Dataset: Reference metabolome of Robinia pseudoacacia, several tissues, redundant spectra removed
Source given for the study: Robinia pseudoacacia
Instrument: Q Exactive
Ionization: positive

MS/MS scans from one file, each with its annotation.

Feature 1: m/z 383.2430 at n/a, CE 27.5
+++ 30-100% | 67.0551 [C5H7+], 79.0550 [C6H7+], 81.0706 [C6H9+], 91.0548 [C7H7+], 93.0705 [C7H9+], 105.0704 [C8H9+], 107.0860 [C8H11+], 109.1016 [C8H13+], 133.1014 [C10H13+], 273.1852 [C18H25O2+ loss of C3H10O4], 291.1956 [C18H27O3+ loss of C3H8O3], 365.2324 [C21H33O5+ loss of H2O]
++ 5-30% | 55.0188 [C3H3O+], 55.0551 [C4H7+], 57.0344 [C3H5O+], 69.0708 [C5H9+], 83.0498 [C5H7O+], 83.0864 [C6H11+], 95.0498 [C6H7O+], 95.0861 [C7H11+], 107.0496 [C7H7O+], 117.0701 [C9H9+], 119.0859 [C9H11+], 121.0651 [C8H9O+], 121.1019 [C9H13+], 131.0856 [C10H11+], 133.0650 [C9H9O+], 135.0805 [C9H11O+], 149.0966 [C10H13O+], 151.1118 [C10H15O+], 161.0959 [C11H13O+], 177.0914 [C11H13O2+], 223.1328 [C13H19O3+ loss of C8H16O3], 245.1902 [C17H25O+ loss of C4H10O5], 253.1445 [C14H21O4+ loss of C7H14O2], 383.2429 [precursor]
-> Composition C21H35O6+; not identified further.

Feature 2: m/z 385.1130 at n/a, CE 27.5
+++ 30-100% | 105.0704 [C8H9+], 133.0650 [C9H9O+], 161.0599 [C10H9O2+], 193.0862 [C11H13O3+ loss of C6H8O7]
++ 5-30% | 55.0187 [C3H3O+], 79.0551 [C6H7+], 85.0291 [C4H5O2+], 91.0548 [C7H7+], 103.0548 [C8H7+], 115.0546 [C9H7+], 119.0495 [C8H7O+], 121.0287 [C7H5O2+], 123.0444 [C7H7O2+], 136.0621, 145.0649 [C10H9O+], 147.0442 [C9H7O2+], 167.0704 [C9H11O3+], 205.0852, 207.0658 [C11H11O4+ loss of C6H10O6], 231.0647 [C13H11O4+ loss of C4H10O6], 233.0451 [C12H9O5+ loss of C5H12O5], 251.0917 [C13H15O5+ loss of C4H6O5], 252.0737, 253.0761, 261.0760 [C14H13O5+ loss of C3H8O5], 275.0912 [C15H15O5+ loss of C2H6O5], 307.0810 [C15H15O7+ loss of C2H6O3], 385.1140 [precursor]
+ 0-5% | 98.9761, 107.0495 [C7H7O+], 117.0701 [C9H9+], 131.0496 [C9H7O+], 143.0607, 151.0392 [C8H7O3+], 173.0600 [C11H9O2+], 219.0655 [C12H11O4+ loss of C5H10O6]
-> Likely formula C17H20O10 ([M+H]+, ion C17H21O10+).

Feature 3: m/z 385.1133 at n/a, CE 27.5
+++ 30-100% | 139.0391 [C7H7O3+], 167.0706 [C9H11O3+], 177.0549 [C10H9O3+], 209.0811 [C11H13O4+ loss of C6H8O6], 217.0500 [C12H9O4+ loss of C5H12O6]
++ 5-30% | 70.0659, 85.0291 [C4H5O2+], 91.0548 [C7H7+], 105.0703 [C8H9+], 107.0495 [C7H7O+], 117.0340 [C8H5O+], 121.0652 [C8H9O+], 145.0286 [C9H5O2+], 149.0601 [C9H9O2+], 152.0468, 161.0595 [C10H9O2+], 163.0391 [C9H7O3+], 201.0548 [C12H9O3+ loss of C5H12O7], 205.1221 [C13H17O2+ loss of C4H4O8], 208.0380, 223.0602 [C11H11O5+ loss of C6H10O5], 223.1331 [C13H19O3+ loss of C4H2O7], 247.0609 [C13H11O5+ loss of C4H10O5], 293.0641, 353.0874 [C16H17O9+ loss of CH4O], 367.1172
+ 0-5% | 69.0343 [C4H5O+], 95.0498 [C6H7O+], 97.0289 [C5H5O2+], 120.0446, 151.0390 [C8H7O3+], 201.0917 [C13H13O2+ loss of C4H8O8], 219.1012 [C13H15O3+ loss of C4H6O7], 229.0491, 245.0444, 275.0546 [C14H11O6+ loss of C3H10O4]
-> Best ion formula, uncertain: C17H21O10+.

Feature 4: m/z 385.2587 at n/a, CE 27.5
+++ 30-100% | 55.0552 [C4H7+], 67.0551 [C5H7+], 69.0708 [C5H9+], 79.0550 [C6H7+], 81.0706 [C6H9+], 91.0549 [C7H7+], 93.0704 [C7H9+], 95.0498 [C6H7O+], 95.0861 [C7H11+], 105.0704 [C8H9+], 107.0860 [C8H11+], 109.1016 [C8H13+], 119.0857 [C9H11+], 133.1014 [C10H13+], 151.1119 [C10H15O+], 275.2010 [C18H27O2+ loss of C3H10O4], 285.1698 [C15H25O5+ loss of C6H12O], 367.2495 [C21H35O5+ loss of H2O], 385.2610 [precursor]
++ 5-30% | 57.0344 [C3H5O+], 81.0344 [C5H5O+], 83.0498 [C5H7O+], 83.0863 [C6H11+], 97.0655 [C6H9O+], 117.0704 [C9H9+], 121.1016 [C9H13+], 131.0859 [C10H11+], 135.1172 [C10H15+], 137.0963 [C9H13O+], 147.1169 [C11H15+], 149.0965 [C10H13O+], 165.1278 [C11H17O+], 193.1227 [C12H17O2+ loss of C9H20O4], 211.1328 [C12H19O3+ loss of C9H18O3], 253.1438 [C14H21O4+ loss of C7H16O2], 293.2109 [C18H29O3+ loss of C3H8O3]
-> Composition C21H37O6+; not identified further.

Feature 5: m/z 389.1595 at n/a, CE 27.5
+++ 30-100% | 83.0499 [C5H7O+], 109.0289 [C6H5O2+], 135.0806 [C9H11O+], 199.1119 [C14H15O+ loss of C7H10O6], 203.1068 [C13H15O2+ loss of C8H10O5], 215.1068 [C14H15O2+ loss of C7H10O5], 227.1068 [C15H15O2+ loss of C6H10O5], 245.1175 [C15H17O3+ loss of C6H8O4]
++ 5-30% | 69.0343 [C4H5O+], 97.0290 [C5H5O2+], 99.0446 [C5H7O2+], 107.0860 [C8H11+], 127.0393 [C6H7O3+], 142.0780 [C11H10+•], 143.0856 [C11H11+], 153.0701 [C12H9+], 155.0856 [C12H11+], 156.0936 [C12H12+•], 157.1013 [C12H13+], 159.0806 [C11H11O+], 166.0778 [C13H10+•], 168.0935 [C13H12+•], 171.0805 [C12H11O+], 171.1169 [C13H15+], 172.0884 [C12H12O+•], 173.0963 [C12H13O+], 181.1010 [C14H13+], 183.1169 [C14H15+], 184.0885 [C13H12O+•], 185.0962 [C13H13O+], 187.1118 [C13H15O+], 209.0967 [C15H13O+ loss of C6H12O6], 212.0833 [C14H12O2+•], 217.1226 [C14H17O2+ loss of C7H8O5], 233.1172 [C14H17O3+ loss of C7H8O4], 263.1283 [C15H19O4+ loss of C6H6O3]
-> Composition C21H25O7+; not identified further. Class: Prenol lipids.

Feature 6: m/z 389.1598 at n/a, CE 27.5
+++ 30-100% | 123.0444 [C7H7O2+], 147.0442 [C9H7O2+], 151.0391 [C8H7O3+], 193.0862 [C11H13O3+ loss of C10H12O4], 345.1336 [C19H21O6+ loss of C2H4O]
++ 5-30% | 55.0188 [C3H3O+], 81.0705 [C6H9+], 85.0291 [C4H5O2+], 95.0497 [C6H7O+], 95.0861 [C7H11+], 109.0288 [C6H5O2+], 119.0495 [C8H7O+], 139.0391 [C7H7O3+], 161.0599 [C10H9O2+], 163.0395 [C9H7O3+], 165.0549 [C9H9O3+], 173.0600 [C11H9O2+], 177.0547 [C10H9O3+], 181.0501 [C9H9O4+], 191.0707 [C11H11O3+ loss of C10H14O4], 207.0654 [C11H11O4+ loss of C10H14O3], 219.1015 [C13H15O3+ loss of C8H10O4], 237.1125 [C13H17O4+ loss of C8H8O3], 291.0855, 303.0872 [C16H15O6+ loss of C5H10O], 327.1233 [C19H19O5+ loss of C2H6O2], 329.1021 [C18H17O6+ loss of C3H8O], 353.1390 [C21H21O5+ loss of 2 H2O], 371.1494 [C21H23O6+ loss of H2O], 389.1599 [precursor]
+ 0-5% | 67.0552 [C5H7+], 91.0546 [C7H7+], 97.0652 [C6H9O+], 127.0393 [C6H7O3+], 179.0704 [C10H11O3+], 285.0769 [C16H13O5+ loss of C5H12O2]
-> Composition C21H25O7+; not identified further.

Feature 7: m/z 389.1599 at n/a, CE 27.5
+++ 30-100% | 55.0187 [C3H3O+], 137.0599 [C8H9O2+], 177.0549 [C10H9O3+], 181.0497 [C9H9O4+], 209.0810 [C11H13O4+ loss of C10H12O3], 389.1598 [precursor]
++ 5-30% | 65.0394 [C5H5+], 67.0551 [C5H7+], 79.0550 [C6H7+], 85.0292 [C4H5O2+], 91.0548 [C7H7+], 93.0704 [C7H9+], 103.0547 [C8H7+], 105.0703 [C8H9+], 107.0496 [C7H7O+], 123.0442 [C7H7O2+], 129.0699 [C10H9+], 131.0494 [C9H7O+], 149.0599 [C9H9O2+], 151.0392 [C8H7O3+], 153.0550 [C8H9O3+], 157.0648 [C11H9O+], 163.0754 [C10H11O2+], 167.0707 [C9H11O3+], 171.0658 [C8H11O4+], 175.0757 [C11H11O2+], 189.0910 [C12H13O2+], 217.0857 [C13H13O3+ loss of C8H12O4], 277.0853, 339.1226 [C20H19O5+ loss of CH6O2], 371.1497 [C21H23O6+ loss of H2O]
+ 0-5% | 69.0708 [C5H9+], 81.0705 [C6H9+], 95.0497 [C6H7O+], 122.0363, 145.0648 [C10H9O+]
-> Composition C21H25O7+; not identified further. Class: Furanoid lignans.

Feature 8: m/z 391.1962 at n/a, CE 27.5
+++ 30-100% | 67.0551 [C5H7+], 109.1016 [C8H13+], 149.0235 [C8H5O3+], 173.1174 [C9H17O3+], 229.1435 [C12H21O4+ loss of C6H10O5]
++ 5-30% | 55.0550 [C4H7+], 57.0343 [C3H5O+], 57.0706 [C4H9+], 61.0294 [C2H5O2+], 69.0343 [C4H5O+], 69.0705 [C5H9+], 71.0863 [C5H11+], 73.0291 [C3H5O2+], 79.0549 [C6H7+], 81.0343 [C5H5O+], 81.0706 [C6H9+], 83.0498 [C5H7O+], 83.0861 [C6H11+], 85.0290 [C4H5O2+], 91.0396 [C3H7O3+], 91.0548 [C7H7+], 97.0292 [C5H5O2+], 97.1015 [C7H13+], 99.0444 [C5H7O2+], 103.0393 [C4H7O3+], 111.0444 [C6H7O2+], 119.0857 [C9H11+], 127.0392 [C6H7O3+], 129.0547 [C6H9O3+], 137.0964 [C9H13O+], 155.1064 [C9H15O2+], 167.0340 [C8H7O4+], 189.1120 [C9H17O4+], 299.1493 [C15H23O6+ loss of C3H8O3], 373.1854 [C18H29O8+ loss of H2O], 391.1959 [precursor]
-> Composition C18H31O9+; not identified further.
